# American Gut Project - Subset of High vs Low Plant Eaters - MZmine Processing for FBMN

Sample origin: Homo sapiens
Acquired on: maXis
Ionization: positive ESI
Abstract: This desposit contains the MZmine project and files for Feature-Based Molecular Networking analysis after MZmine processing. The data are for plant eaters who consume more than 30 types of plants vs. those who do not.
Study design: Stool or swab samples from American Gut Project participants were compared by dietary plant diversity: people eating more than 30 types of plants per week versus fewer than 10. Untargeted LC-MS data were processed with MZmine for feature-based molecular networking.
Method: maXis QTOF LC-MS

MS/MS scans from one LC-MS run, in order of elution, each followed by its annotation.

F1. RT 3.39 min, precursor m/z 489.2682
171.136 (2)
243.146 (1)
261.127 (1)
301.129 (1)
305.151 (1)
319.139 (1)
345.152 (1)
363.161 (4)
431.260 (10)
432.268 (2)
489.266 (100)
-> Likely formula C22H42O10 ([M+Na]+, ion C22H42NaO10+). Likely class: Carboxylic acids and derivatives.
Peaks:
261.127: C19H17O+
319.139: C14H23O8+
345.152: C14H26NaO8+
363.161: C14H28NaO9+
431.260: C20H40NaO8+ loss of C2H2O2
489.266: precursor
Possible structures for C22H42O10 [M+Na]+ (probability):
CCCCCCCC(=O)OCCOCCOCCOCCOCCOCCOCC(=O)O (48%)
CCCCC(CC)C(=O)OCCOCCOCCOCCOCCOCCOCC(=O)O (27%)
none of these (25%)

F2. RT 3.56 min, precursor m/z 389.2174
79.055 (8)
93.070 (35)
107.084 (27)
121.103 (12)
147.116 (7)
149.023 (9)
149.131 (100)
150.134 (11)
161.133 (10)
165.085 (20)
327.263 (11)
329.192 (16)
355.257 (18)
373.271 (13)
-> Likely formula C19H32O8 ([M+H]+, ion C19H33O8+). Likely class: Carboxylic acids and derivatives. This ion alone may not settle the call.
Peaks:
79.055: C6H7+
93.070: C7H9+
107.084: C8H11+
147.116: C11H15+
149.023: C8H5O3+
149.131: C11H17+

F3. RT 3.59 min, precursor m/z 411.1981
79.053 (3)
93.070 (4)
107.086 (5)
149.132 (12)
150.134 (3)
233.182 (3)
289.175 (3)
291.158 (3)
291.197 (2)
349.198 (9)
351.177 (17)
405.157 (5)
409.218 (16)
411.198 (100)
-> Likely formula C19H32O8 ([M+Na]+, ion C19H32NaO8+). Likely class: Carboxylic acids and derivatives.
Peaks:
79.053: C6H7+
93.070: C7H9+
107.086: C8H11+
149.132: C11H17+
289.175: C16H26NaO3+
291.158: C17H23O4+
349.198: C18H30NaO5+ loss of CH2O3
351.177: C17H28NaO6+ loss of C2H4O2
411.198: precursor

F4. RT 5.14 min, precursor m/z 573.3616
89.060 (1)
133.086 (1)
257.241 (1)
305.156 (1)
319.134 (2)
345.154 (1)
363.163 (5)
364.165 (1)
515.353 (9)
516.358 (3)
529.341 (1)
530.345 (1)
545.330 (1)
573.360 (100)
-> Likely formula C28H54O10 ([M+Na]+, ion C28H54NaO10+).
Peaks:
89.060: C4H9O2+
133.086: C6H13O3+
305.156: C12H26NaO7+
319.134: C12H24NaO8+
515.353: C26H52NaO8+ loss of C2H2O2
545.330: C26H50NaO10+ loss of C2H4
573.360: precursor
Possible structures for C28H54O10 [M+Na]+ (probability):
CCCCCCCCCCCCCC(=O)OCCOCCOCCOCCOCCOCCOCC(=O)O (in silico) (22%)
none of these (78%)

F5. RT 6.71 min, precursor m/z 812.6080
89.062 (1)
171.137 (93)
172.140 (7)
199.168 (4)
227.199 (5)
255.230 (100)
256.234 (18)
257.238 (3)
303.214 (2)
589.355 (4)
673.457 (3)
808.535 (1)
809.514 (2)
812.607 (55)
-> Likely formula C42H82O13 ([M+NH4]+, ion C42H86NO13+).
Peaks:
171.137: C10H19O2+
199.168: C12H23O2+
227.199: C14H27O2+
255.230: C16H31O2+
812.607: precursor
Possible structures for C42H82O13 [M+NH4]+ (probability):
CCCCCCCCCCCC(=O)OCCOCCOCCOCCOCCOCCOCCOCCOCCOCCOC(=O)CCCCCCCCC (32%)
CCCCCCCCCCCCCC(=O)OCCOCCOCCOCCOCCOCCOCCOCCOCCOCCOC(=O)CCCCCCC (in silico) (9%)
none of these (59%)

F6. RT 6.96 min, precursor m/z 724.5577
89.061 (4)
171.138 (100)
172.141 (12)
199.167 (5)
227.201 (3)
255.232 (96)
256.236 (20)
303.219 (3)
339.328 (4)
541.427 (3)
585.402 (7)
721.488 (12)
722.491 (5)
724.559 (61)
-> Likely formula C38H74O11 ([M+NH4]+, ion C38H78NO11+). Likely class: Glycerolipids.
Peaks:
171.138: C10H19O2+
255.232: C16H31O2+
724.559: precursor
Possible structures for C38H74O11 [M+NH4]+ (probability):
CCCCCCCCCCCCCC(=O)OCCOCCOCCOCCOCCOCCOCCOCCOC(=O)CCCCCCC (in silico) (18%)
CCCCCCCCCCCC(=O)OCCOCCOCCOCCOCCOCCOCCOCCOC(=O)CCCCCCCCC (4%)
none of these (78%)

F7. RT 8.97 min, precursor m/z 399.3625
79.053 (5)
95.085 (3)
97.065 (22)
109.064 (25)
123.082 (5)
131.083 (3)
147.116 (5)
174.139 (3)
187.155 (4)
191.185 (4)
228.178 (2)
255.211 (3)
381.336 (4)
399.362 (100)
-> Ion formula C28H47O+; adduct and structure open. Likely class: Steroids and steroid derivatives.
Peaks:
79.053: C6H7+
95.085: C7H11+
97.065: C6H9O+
109.064: C7H9O+
147.116: C11H15+
255.211: C19H27+
399.362: precursor
Possible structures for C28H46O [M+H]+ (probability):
CCC(C)CCCC(C)C1CCC2C3CCC4=CC(=O)CCC4(C)C3CCC12C (19%)
campest-4-en-3-one, CC(C)C(C)CCC(C)C1CCC2C3CCC4=CC(=O)CCC4(C)C3CCC12C (13%)
CC(C)CCCC(C)C1CCC2C3C(C)CC4=CC(=O)CCC4(C)C3CCC12C (6%)
CCC(CCCC(C)C)C1CCC2C3CCC4=CC(=O)CCC4(C)C3CCC12C (5%)
CCC(CCCC1CCC2C3CCC4=CC(=O)CCC4(C)C3CCC12C)C(C)C (5%)
none of these (52%)
